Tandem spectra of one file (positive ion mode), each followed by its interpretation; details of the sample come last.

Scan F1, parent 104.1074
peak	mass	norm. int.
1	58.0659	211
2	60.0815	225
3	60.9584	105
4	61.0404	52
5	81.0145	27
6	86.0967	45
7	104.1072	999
The ion is C5H14NO+. Eluted at 516 s.
Peak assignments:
  58.0659: C3H8N+ (loss of C2H6O)
  60.0815: C3H10N+ (loss of C2H4O)
  86.0967: C5H12N+ (loss of H2O)
  104.1072: precursor

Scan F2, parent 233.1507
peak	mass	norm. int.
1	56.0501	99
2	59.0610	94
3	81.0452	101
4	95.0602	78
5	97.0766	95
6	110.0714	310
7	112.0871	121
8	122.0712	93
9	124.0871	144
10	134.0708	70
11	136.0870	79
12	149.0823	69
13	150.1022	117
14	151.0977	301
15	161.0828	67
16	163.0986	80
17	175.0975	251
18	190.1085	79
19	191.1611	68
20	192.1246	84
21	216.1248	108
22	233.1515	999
The ion is C11H17N6+. This ion alone may not settle the call. Eluted at 676 s.
Peak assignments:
  56.0501: C3H6N+
  59.0610: C2H7N2+
  81.0452: C4H5N2+
  95.0602: C5H7N2+
  97.0766: C5H9N2+
  110.0714: C5H8N3+
  112.0871: C5H10N3+
  122.0712: C6H8N3+
  124.0871: C6H10N3+
  134.0708: C7H8N3+ (loss of C4H9N3)
  136.0870: C7H10N3+ (loss of C4H7N3)
  149.0823: C7H9N4+ (loss of C4H8N2)
  150.1022: C8H12N3+ (loss of C3H5N3)
  151.0977: C7H11N4+ (loss of C4H6N2)
  161.0828: C8H9N4+ (loss of C3H8N2)
  163.0986: C8H11N4+ (loss of C3H6N2)
  175.0975: C9H11N4+ (loss of C2H6N2)
  190.1085: C9H12N5+ (loss of C2H5N)
  192.1246: C9H14N5+ (loss of C2H3N)
  216.1248: C11H14N5+ (loss of NH3)
  233.1515: precursor

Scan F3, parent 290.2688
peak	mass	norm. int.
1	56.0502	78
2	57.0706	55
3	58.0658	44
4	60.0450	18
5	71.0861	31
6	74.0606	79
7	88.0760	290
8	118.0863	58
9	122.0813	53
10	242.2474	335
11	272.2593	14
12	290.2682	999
The ion is C16H36NO3+. Class: Organonitrogen compounds. Eluted at 315 s.
Peak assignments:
  56.0502: C3H6N+
  57.0706: C4H9+
  58.0658: C3H8N+
  60.0450: C2H6NO+
  71.0861: C5H11+
  74.0606: C3H8NO+
  88.0760: C4H10NO+
  118.0863: C5H12NO2+
  122.0813: C4H12NO3+
  242.2474: C15H32NO+ (loss of CH4O2)
  272.2593: C16H34NO2+ (loss of H2O)
  290.2682: precursor

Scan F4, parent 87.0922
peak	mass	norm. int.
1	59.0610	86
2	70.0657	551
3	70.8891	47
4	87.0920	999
The ion is C4H11N2+. Eluted at 546 s.
Structure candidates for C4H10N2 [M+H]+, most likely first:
  3-iminobutan-2-amine, CC(=N)C(C)N (7%)
  2-methylcyclopropane-1,1-diamine, CC1CC1(N)N (3%)
  something else (90%)
Peak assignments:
  59.0610: C2H7N2+ (loss of C2H4)
  70.0657: C4H8N+ (loss of NH3)
  87.0920: precursor

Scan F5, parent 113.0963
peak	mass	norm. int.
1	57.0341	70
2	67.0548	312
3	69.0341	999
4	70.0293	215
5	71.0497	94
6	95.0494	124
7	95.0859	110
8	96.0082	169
C7H13O+; most likely C7H12O as [M+H]+. No structure assigned. Eluted at 7 s.
Structure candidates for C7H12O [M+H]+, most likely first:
  4-Heptenal, CCC=CCCC=O (26%)
  1,6-Heptadien-4-ol, C=CCC(O)CC=C (4%)
  something else (70%)
Peak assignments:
  57.0341: C3H5O+ (loss of C4H8)
  67.0548: C5H7+ (loss of C2H6O)
  69.0341: C4H5O+ (loss of C3H8)
  71.0497: C4H7O+ (loss of C3H6)
  95.0859: C7H11+ (loss of H2O)

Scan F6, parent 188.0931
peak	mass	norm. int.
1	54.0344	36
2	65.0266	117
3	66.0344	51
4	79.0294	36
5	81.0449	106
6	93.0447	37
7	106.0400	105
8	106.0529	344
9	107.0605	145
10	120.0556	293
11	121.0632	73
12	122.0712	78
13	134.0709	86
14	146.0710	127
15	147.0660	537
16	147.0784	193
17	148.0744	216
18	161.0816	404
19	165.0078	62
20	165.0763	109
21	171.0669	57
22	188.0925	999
The ion is C9H10N5+. Eluted at 712 s.
Peak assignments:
  54.0344: C3H4N+
  65.0266: C4H3N+•
  66.0344: C4H4N+
  79.0294: C4H3N2+
  81.0449: C4H5N2+
  93.0447: C5H5N2+ (loss of C4H5N3)
  106.0400: C5H4N3+ (loss of C4H6N2)
  106.0529: C6H6N2+•
  107.0605: C6H7N2+ (loss of C3H3N3)
  120.0556: C6H6N3+ (loss of C3H4N2)
  121.0632: C6H7N3+•
  122.0712: C6H8N3+ (loss of C3H2N2)
  134.0709: C7H8N3+ (loss of C2H2N2)
  146.0710: C8H8N3+ (loss of CH2N2)
  147.0660: C7H7N4+ (loss of C2H3N)
  148.0744: C7H8N4+•
  161.0816: C8H9N4+ (loss of HCN)
  171.0669: C9H7N4+ (loss of NH3)
  188.0925: precursor

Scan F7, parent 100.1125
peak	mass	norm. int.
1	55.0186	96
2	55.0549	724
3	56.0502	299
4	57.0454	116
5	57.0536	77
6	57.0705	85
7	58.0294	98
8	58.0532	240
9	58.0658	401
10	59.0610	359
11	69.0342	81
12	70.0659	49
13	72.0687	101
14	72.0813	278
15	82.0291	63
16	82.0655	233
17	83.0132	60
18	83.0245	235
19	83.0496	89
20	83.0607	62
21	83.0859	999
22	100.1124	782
C6H14N+; most likely C6H13N as [M+H]+. No structure assigned. Eluted at 556 s.
Peak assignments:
  55.0549: C4H7+ (loss of C2H7N)
  56.0502: C3H6N+ (loss of C3H8)
  57.0705: C4H9+ (loss of C2H5N)
  58.0658: C3H8N+ (loss of C3H6)
  70.0659: C4H8N+ (loss of C2H6)
  72.0813: C4H10N+ (loss of C2H4)
  83.0859: C6H11+ (loss of NH3)
  100.1124: precursor

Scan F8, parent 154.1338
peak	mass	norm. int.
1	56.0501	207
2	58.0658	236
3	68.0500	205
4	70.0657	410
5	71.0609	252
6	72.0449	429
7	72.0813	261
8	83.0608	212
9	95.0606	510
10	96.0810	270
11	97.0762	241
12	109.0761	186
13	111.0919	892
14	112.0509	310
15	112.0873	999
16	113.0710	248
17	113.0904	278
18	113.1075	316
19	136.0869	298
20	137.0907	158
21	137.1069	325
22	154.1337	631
The ion is C8H16N3+. Eluted at 646 s.
Peak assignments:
  56.0501: C3H6N+ (loss of C5H10N2)
  58.0658: C3H8N+ (loss of C5H8N2)
  68.0500: C4H6N+ (loss of C4H10N2)
  70.0657: C4H8N+ (loss of C4H8N2)
  71.0609: C3H7N2+ (loss of C5H9N)
  72.0813: C4H10N+ (loss of C4H6N2)
  83.0608: C4H7N2+ (loss of C4H9N)
  95.0606: C5H7N2+ (loss of C3H9N)
  96.0810: C6H10N+ (loss of C2H6N2)
  97.0762: C5H9N2+ (loss of C3H7N)
  109.0761: C6H9N2+ (loss of C2H7N)
  111.0919: C6H11N2+ (loss of C2H5N)
  112.0873: C5H10N3+ (loss of C3H6)
  113.1075: C6H13N2+ (loss of C2H3N)
  137.1069: C8H13N2+ (loss of NH3)
  154.1337: precursor

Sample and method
Instrument: Q Exactive Plus
Run type: blank
Method: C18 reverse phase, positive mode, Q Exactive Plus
Dataset: Universtiy of Oklahoma USA soils 2019
